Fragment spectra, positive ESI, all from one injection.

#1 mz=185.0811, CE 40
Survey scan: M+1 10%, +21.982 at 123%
153.0545|100.0% [C8H9O3+ (loss of CH4O)];125.0598|57.1% [C7H9O2+ (loss of C2H4O2)];185.0812|49.9% [C9H13O4+ precursor];154.0625|35.2% [C8H10O3+•];110.0365|16.9% [C6H6O2+•];139.0390|13.8% [C7H7O3+ (loss of C2H6O)];170.0574|5.5%;127.0390|3.9% [C6H7O3+ (loss of C3H6O)];111.0445|3.4% [C6H7O2+ (loss of C3H6O2)];155.0339|2.8% [C7H7O4+ (loss of C2H6)];95.0132|2.6%;155.0699|1.7% [C8H11O3+ (loss of CH2O)];123.0443|1.5% [C7H7O2+ (loss of C2H6O2)];138.0308|1.1%
Result: [M+H]+, C9H12O4, COc1cc(O)cc(OC)c1OC, 3,4,5-Trimethoxyphenol [level 2]. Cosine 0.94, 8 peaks. Elutes at 317 s.

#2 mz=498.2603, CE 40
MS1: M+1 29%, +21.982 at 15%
177.0546|100.0% [C10H9O3+];498.2596|81.4% [C27H36N3O6+ precursor];145.0283|58.2% [C9H5O2+];234.1125|33.9% [C13H16NO3+];117.0337|14.1%;322.2124|12.4% [C17H28N3O3+ (loss of C10H8O3)];481.2335|5.6%;248.1280|5.6%;149.0598|4.9%;72.0814|4.8%;305.1860|3.2% [C17H25N2O3+ (loss of C10H11NO3)];89.0391|3.0%;178.0582|2.7%;112.1124|2.3%;300.9701|2.0%;481.1123|1.7%;129.1386|1.6%;321.0746|1.5%
Result: [M+H]+ of C27H35N3O6. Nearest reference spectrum Di-feruloyl-spermidine, COc1cc(C=CC(=O)NCCCCNCCCNC(=O)C=Cc2ccc(O)c(OC)c2)ccc1O; the fit is partial, so an isomer is as likely. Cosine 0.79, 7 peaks. Elutes at 322 s.

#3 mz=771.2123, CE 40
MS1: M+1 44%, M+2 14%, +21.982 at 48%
207.0653|100.0% [C11H11O4+];175.0391|64.7% [C10H7O3+];119.0494|36.3% [C8H7O+];147.0440|34.4% [C9H7O2+];91.0547|17.6% [C7H7+];369.1183|11.8% [C17H21O9+];337.0701|9.9% [C19H13O6+];313.0720|9.7% [C17H13O6+];367.0817|8.1% [C20H15O7+];307.0603|7.6% [C18H11O5+];300.9867|7.0%;300.9425|6.8%;651.1718|6.5% [C33H31O14+ (loss of C4H8O4)];283.0606|6.3% [C16H11O5+];391.0797|6.1%;379.0813|6.0% [C21H15O7+];705.1828|5.5% [C36H33O15+ (loss of CH6O3)];427.1017|5.0% [C22H19O9+]
Result: Ion formula C37H39O18+; adduct and structure open. Elutes at 321 s.

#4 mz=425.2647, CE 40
425.2630|100.0% [C22H37N2O6+ precursor];72.0814|81.1% [C4H10N+];407.2537|72.0% [C22H35N2O5+ (loss of H2O)];389.2432|55.9% [C22H33N2O4+ (loss of 2 H2O)];70.0658|43.2% [C4H8N+];371.2325|29.3% [C22H31N2O3+ (loss of 3 H2O)];214.0514|18.7% [C12H8NO3+];381.1145|18.6%;353.2223|8.8% [C22H29N2O2+ (loss of H8O4)];79.0549|8.5% [C6H7+];251.1382|8.3%;93.0702|7.8% [C7H9+];107.0494|7.6% [C7H7O+];105.0701|7.2% [C8H9+];81.0704|7.1% [C6H9+];354.2082|7.0% [C22H28NO3+ (loss of H9NO3)];88.0762|6.5% [C4H10NO+];161.0959|6.5% [C11H13O+]
Result: Ion C22H37N2O6+, likely [M+H]+ of C22H36N2O6; structure open. Elutes at 317 s.

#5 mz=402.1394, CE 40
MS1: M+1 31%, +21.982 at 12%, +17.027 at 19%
124.0393|100.0% [C6H6NO2+];268.0813|81.0% [C12H14NO6+ (loss of C5H10O4)];106.0289|67.7% [C6H4NO+];250.0707|36.5% [C12H12NO5+ (loss of C5H12O5)];181.0494|25.0% [C9H9O4+];81.0340|19.4% [C5H5O+];214.2628|14.8%;109.0286|13.3% [C6H5O2+];167.0701|11.1% [C9H11O3+];85.0288|10.9% [C4H5O2+];69.0341|9.9% [C4H5O+];127.0389|9.0% [C6H7O3+];221.0805|8.9% [C12H13O4+ (loss of C5H11NO6)];78.0343|8.5% [C5H4N+];269.0854|7.1%;97.0290|5.8% [C5H5O2+];70.0657|5.1% [C4H8N+];99.0442|4.3% [C5H7O2+]
Result: Tentative composition C17H24NO10+. Elutes at 317 s.

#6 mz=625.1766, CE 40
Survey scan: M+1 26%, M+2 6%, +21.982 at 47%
313.0706|100.0% [C17H13O6+];343.0812|85.4% [C18H15O7+];445.1128|51.2% [C22H21O10+ (loss of C6H12O6)];367.0814|42.6% [C20H15O7+];427.1020|29.7% [C22H19O9+ (loss of C6H14O7)];397.0916|25.9% [C21H17O8+];409.0918|21.1%;463.1237|18.8% [C22H23O11+ (loss of C6H10O5)];216.0266|16.4% [C8H8O7+•];339.0863|14.8% [C19H15O6+];353.1021|14.6% [C20H17O6+];379.0798|14.5%;298.0473|14.3% [C16H10O6+•];328.0577|12.3% [C17H12O7+•];324.0624|10.7% [C18H12O6+•];391.0816|9.2%;325.0699|8.6%;296.0670|6.7%
Result: Ion formula C28H33O16+; adduct and structure open. Elutes at 319 s.

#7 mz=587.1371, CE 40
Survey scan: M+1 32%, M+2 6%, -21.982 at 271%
587.1366|100.0% [C26H28NaO14+ precursor];569.1262|46.6% [C26H26NaO13+ (loss of H2O)];497.1055|8.0% [C23H22NaO11+ (loss of C3H6O3)];551.1165|6.9%;527.1162|4.0% [C24H24NaO12+ (loss of C2H4O2)];467.0946|3.5% [C22H20NaO10+ (loss of C4H8O4)];479.0946|3.2% [C23H20NaO10+ (loss of C3H8O4)];377.0635|2.9% [C19H14NaO7+];509.1046|2.7% [C24H22NaO11+ (loss of C2H6O3)];437.0836|2.3% [C21H18NaO9+ (loss of C5H10O5)];533.1060|2.0%;401.0650|2.0% [C23H13O7+ (loss of C3H15NaO7)];570.1315|1.9%;449.0868|1.9%;461.0850|1.6%;347.0524|1.3%;431.0727|1.2%;419.0746|1.0%
Result: Ion formula C26H28NaO14+; adduct and structure open. Elutes at 317 s.

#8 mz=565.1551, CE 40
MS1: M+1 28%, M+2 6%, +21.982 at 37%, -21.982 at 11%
295.0601|100.0% [C17H11O5+];427.1021|91.0% [C22H19O9+ (loss of C4H10O5)];379.0807|76.8%;511.1232|74.8% [C26H23O11+ (loss of 3 H2O)];325.0707|74.2% [C18H13O6+];349.0702|62.0%;409.0911|59.1%;307.0601|58.2% [C18H11O5+];529.1334|56.2% [C26H25O12+ (loss of 2 H2O)];391.0804|55.6%;337.0705|54.2% [C19H13O6+];321.0757|51.5% [C19H13O5+];547.1434|39.4% [C26H27O13+ (loss of H2O)];499.1240|38.8% [C25H23O11+ (loss of CH6O3)];481.1123|36.8% [C25H21O10+ (loss of CH8O4)];469.1126|36.4% [C24H21O10+ (loss of C2H8O4)];121.0285|33.9% [C7H5O2+];361.0692|30.0%
Result: [M+H]+, C26H28O14, O=c1cc(-c2ccc(O)cc2)oc2c(C3OC(CO)C(O)C(O)C3O)c(O)c(C3OCC(O)C(O)C3O)c(O)c12, Isoschaftoside [level 2] The spectrum does not separate it from Schaftoside (O=c1cc(-c2ccc(O)cc2)oc2c(C3OCC(O)C(O)C3O)c(O)c(C3OC(CO)C(O)C(O)C3O)c(O)c12). Elutes at 317 s.

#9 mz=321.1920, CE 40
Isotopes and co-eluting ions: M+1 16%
177.0545|100.0% [C10H9O3+ (loss of C6H16N4)];321.1915|64.4% [C16H25N4O3+ precursor];145.0283|48.4% [C9H5O2+ (loss of C7H20N4O)];303.1446|21.5%;128.1182|8.6% [C6H14N3+ (loss of C10H11NO3)];127.0978|7.3% [C5H11N4+ (loss of C11H14O3)];117.0336|6.3% [C8H5O+];60.0563|6.0%;248.1273|5.8%;285.1335|4.5%;178.0577|4.4%;72.0813|4.2% [C4H10N+];247.1440|3.9%;149.0599|3.6%;110.0714|3.5%;129.1022|3.2%;304.1696|3.1%;265.1543|2.4%
Result: Ion C16H25N4O3+, likely [M+H]+ of C16H24N4O3; structure open. Elutes at 316 s.
Candidates for C16H24N4O3 [M+H]+, with the chance of each: CN=C(N)NCCCCNC(=O)C=Cc1ccc(O)c(OC)c1 (in silico): 20% | not listed: 80%

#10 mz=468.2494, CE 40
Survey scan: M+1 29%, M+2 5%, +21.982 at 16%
468.2492|100.0% [C26H34N3O5+ precursor];147.0440|73.8% [C9H7O2+];177.0547|65.8% [C10H9O3+];204.1021|49.2% [C12H14NO2+];145.0284|39.7% [C9H5O2+];119.0493|10.1% [C8H7O+];117.0338|8.6% [C8H5O+];248.1280|8.3% [C14H18NO3+];451.2220|8.1% [C26H31N2O5+ (loss of NH3)];322.2127|8.0% [C17H28N3O3+ (loss of C9H6O2)];72.0814|6.5% [C4H10N+];292.2027|5.0% [C16H26N3O2+ (loss of C10H8O3)];234.1126|4.4% [C13H16NO3+];112.1124|3.5% [C7H14N+];149.0596|3.3% [C9H9O2+];275.1748|2.9%;148.0474|2.8%;91.0547|2.8%
Result: Ion formula C26H34N3O5+; adduct and structure open. Elutes at 321 s.

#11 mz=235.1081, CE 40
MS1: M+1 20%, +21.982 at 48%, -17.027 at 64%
218.0813|100.0% [C12H12NO3+ (loss of NH3)];235.1070|42.1% [C12H15N2O3+ precursor];203.0819|28.2% [C11H11N2O2+ (loss of CH4O)];130.0652|25.8% [C9H8N+ (loss of C3H7NO3)];176.0707|25.6% [C10H10NO2+ (loss of C2H5NO)];157.0762|22.6% [C10H9N2+ (loss of C2H6O3)];86.0970|21.1%;72.0814|18.4% [C4H10N+ (loss of C8H5NO3)];158.0602|17.0% [C10H8NO+ (loss of C2H7NO2)];159.0680|14.0% [C10H9NO+•];160.0759|11.9% [C10H10NO+ (loss of C2H5NO2)];185.0472|9.0%;174.0922|8.7% [C11H12NO+ (loss of CH3NO2)];218.1532|7.4%;146.0602|6.2% [C9H8NO+ (loss of C3H7NO2)];148.0755|5.6% [C9H10NO+ (loss of C3H5NO2)];173.0840|4.9%;157.0536|4.7%
Result: Ion C12H15N2O3+, likely [M+H]+ of C12H14N2O3; structure open. Elutes at 315 s.

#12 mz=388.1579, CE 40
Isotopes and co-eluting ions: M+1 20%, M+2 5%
388.1582|100.0% [C15H27NNaO9+ precursor];289.0893|23.8% [C10H18NaO8+ (loss of C5H9NO)];120.0445|10.1% [C7H6NO+];371.2309|7.7%;226.1051|7.0% [C9H17NNaO4+ (loss of C6H10O5)];70.0659|6.6% [C4H8N+];89.0603|4.9% [C4H9O2+];127.0368|4.9% [C4H8NaO3+];72.0813|3.9% [C4H10N+];133.0861|3.0% [C6H13O3+];81.0706|2.4% [C6H9+];194.0820|2.0% [C10H12NO3+ (loss of C5H15NaO6)];212.0924|1.8% [C10H14NO4+ (loss of C5H13NaO5)];181.0499|1.7% [C9H9O4+];185.0426|1.6% [C6H10NaO5+];177.1131|1.5% [C8H17O4+];105.0700|1.4% [C8H9+];167.0700|1.4% [C9H11O3+]
Result: Ion formula C15H27NNaO9+; adduct and structure open. Another ion of the same compound would help confirm this. Elutes at 321 s.

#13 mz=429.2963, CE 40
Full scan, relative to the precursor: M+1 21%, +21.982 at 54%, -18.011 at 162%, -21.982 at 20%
429.2965|100.0% [C22H41N2O6+ precursor];411.2852|57.5% [C22H39N2O5+ (loss of H2O)];72.0815|39.8% [C4H10N+];393.2745|38.8% [C22H37N2O4+ (loss of 2 H2O)];70.0658|38.0% [C4H8N+];375.2643|20.2% [C22H35N2O3+ (loss of 3 H2O)];124.0397|15.7% [C6H6NO2+];214.1120|14.1%;81.0705|11.7% [C6H9+];268.0820|11.1%;106.0292|11.0% [C6H4NO+];79.0549|9.4% [C6H7+];93.0705|6.9% [C7H9+];91.0547|6.5% [C7H7+];105.0700|6.4% [C8H9+];412.2862|5.9%;126.0915|5.8% [C7H12NO+];95.0860|5.5% [C7H11+]
Result: Tentative composition C22H41N2O6+. Elutes at 322 s.

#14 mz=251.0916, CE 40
233.0808|100.0% [C13H13O4+ (loss of H2O)];251.0905|46.7% [C13H15O5+ precursor];174.0676|39.0% [C11H10O2+•];189.0912|36.5% [C12H13O2+ (loss of CH2O3)];187.0754|31.0% [C12H11O2+ (loss of CH2O2 + H2O)];129.0720|19.4%;215.0701|17.9% [C13H11O3+ (loss of 2 H2O)];175.0753|13.7% [C11H11O2+ (loss of C2H4O3)];214.8191|10.1%;192.0782|10.0%;177.0548|9.8% [C10H9O3+ (loss of C3H6O2)];205.0498|8.4% [C11H9O4+ (loss of C2H6O)];223.0963|8.1% [C12H15O4+ (loss of CO)];191.0701|7.9% [C11H11O3+ (loss of C2H4O2)];220.0732|7.8%;158.0727|7.3%;173.0600|7.2% [C11H9O2+ (loss of C2H6O3)];155.0491|7.0% [C11H7O+ (loss of C2H8O4)]
Result: Ion C13H15O5+, likely [M+H]+ of C13H14O5; structure open. Elutes at 322 s.
Candidates for C13H14O5 [M+H]+, with the chance of each: Citrinin, CC1=C2C(=COC(C)C2C)C(=O)C(C(=O)O)=C1O: 35% | not listed: 65%

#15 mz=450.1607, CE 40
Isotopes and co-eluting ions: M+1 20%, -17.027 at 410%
185.0810|100.0% [C9H13O4+];153.0547|37.7% [C8H9O3+];450.1642|13.4% [C18H28NO12+ precursor];125.0598|11.9% [C7H9O2+];154.0625|11.2% [C8H10O3+•];274.1343|7.4%;300.0580|6.3% [C8H14NO11+ (loss of C10H14O)];177.0544|5.3% [C10H9O3+];214.1676|5.2%;127.0389|5.1% [C6H7O3+];330.0695|4.8%;186.0848|4.4%;147.0438|4.2% [C9H7O2+];273.1308|3.9%;85.0288|3.9%;70.0658|3.7%;170.0573|3.6%;214.1940|3.2%
Result: Ion formula C18H28NO12+; adduct and structure open. Another ion of the same compound would help confirm this. Elutes at 322 s.

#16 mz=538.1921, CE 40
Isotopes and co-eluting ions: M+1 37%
152.0706|100.0% [C8H10NO2+];207.0652|72.4% [C11H11O4+];170.0811|60.3% [C8H12NO3+];538.1913|58.5% [C25H32NO12+ precursor];134.0601|41.7% [C8H8NO+];175.0390|39.0% [C10H7O3+];147.0441|25.0% [C9H7O2+];106.0654|19.9% [C7H8N+];119.0494|18.1% [C8H7O+];124.0758|17.0% [C7H10NO+];520.1802|12.1% [C25H30NO11+ (loss of H2O)];332.1350|8.7% [C14H22NO8+];191.0704|8.0% [C11H11O3+];91.0548|7.7% [C7H7+];112.1125|5.0% [C7H14N+];369.1163|4.0%;79.0545|3.9%;81.0339|3.3%
Result: Ion formula C25H32NO12+; adduct and structure open. Elutes at 315 s.

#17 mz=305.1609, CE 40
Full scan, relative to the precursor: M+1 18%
70.0657|100.0% [C4H8N+];112.0871|52.9% [C5H10N3+ (loss of C10H11NO3)];305.1591|47.2% [C15H21N4O3+ precursor];177.0546|7.0% [C10H9O3+ (loss of C5H12N4)];145.0285|6.4% [C9H5O2+ (loss of C6H16N4O)];71.0693|1.7%;277.0269|1.4%;117.0337|1.2%;144.0811|1.1%
Result: Tentative composition C15H21N4O3+. Elutes at 316 s.
Candidates for C15H20N4O3 [M+H]+, with the chance of each: COc1cc(C=CC(=O)NC2CCCN2C(=N)N)ccc1O (in silico): 13% | not listed: 87%

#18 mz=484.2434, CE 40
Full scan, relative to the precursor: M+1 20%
484.2448|100.0% [C26H34N3O6+ precursor];177.0547|65.8% [C10H9O3+];145.0284|42.9% [C9H5O2+];163.0390|36.5% [C9H7O3+];234.1125|34.6% [C13H16NO3+];84.0813|14.2% [C5H10N+];117.0337|9.9% [C8H5O+];220.0968|9.8% [C12H14NO3+];308.1968|9.6% [C16H26N3O3+ (loss of C10H8O3)];72.0814|7.1% [C4H10N+];467.2174|5.9% [C26H31N2O6+ (loss of NH3)];214.0898|5.7%;322.2128|5.2% [C17H28N3O3+ (loss of C9H6O3)];149.0599|4.0% [C9H9O2+];135.0443|3.7% [C8H7O2+];112.1122|2.9% [C7H14N+];291.1703|2.6%;129.1386|2.4%
Result: Ion formula C26H34N3O6+; adduct and structure open. Elutes at 318 s.

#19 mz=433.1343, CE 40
185.0809|100.0% [C9H13O4+];153.0546|45.5% [C8H9O3+];415.3158|25.7%;125.0599|19.6% [C7H9O2+];154.0624|17.0% [C8H10O3+•];72.0814|12.3%;127.0391|10.4% [C6H7O3+];85.0289|9.1% [C4H5O2+];170.0575|7.4%;209.0812|5.4% [C11H13O4+];283.0599|5.4% [C16H11O5+ (loss of C2H14O7)];109.0287|5.3% [C6H5O2+];397.3058|4.6%;181.0496|4.4% [C9H9O4+];227.0915|4.2% [C11H15O5+];272.1855|4.0%;110.0367|4.0%;186.0842|4.0%
Result: Ion C18H25O12+, likely [M+H]+ of C18H24O12; structure open. Elutes at 321 s.

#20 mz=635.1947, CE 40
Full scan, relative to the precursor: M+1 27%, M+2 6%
635.1941|100.0% [C28H36NaO15+ precursor];617.1840|2.2% [C28H34NaO14+ (loss of H2O)];218.0957|1.4%;205.0475|1.1% [C9H10NaO4+];218.1227|1.1%;300.9585|0.5%
Result: Ion formula C28H36NaO15+; adduct and structure open. Elutes at 321 s.

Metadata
Organism: Triticum aestivum
Instrument: Thermo Q Exactive HF-X Orbitrap
Method: positive polarity, C18
Strain: Zhoumai 22
Material: grain
Extract: 80% methanol
Sample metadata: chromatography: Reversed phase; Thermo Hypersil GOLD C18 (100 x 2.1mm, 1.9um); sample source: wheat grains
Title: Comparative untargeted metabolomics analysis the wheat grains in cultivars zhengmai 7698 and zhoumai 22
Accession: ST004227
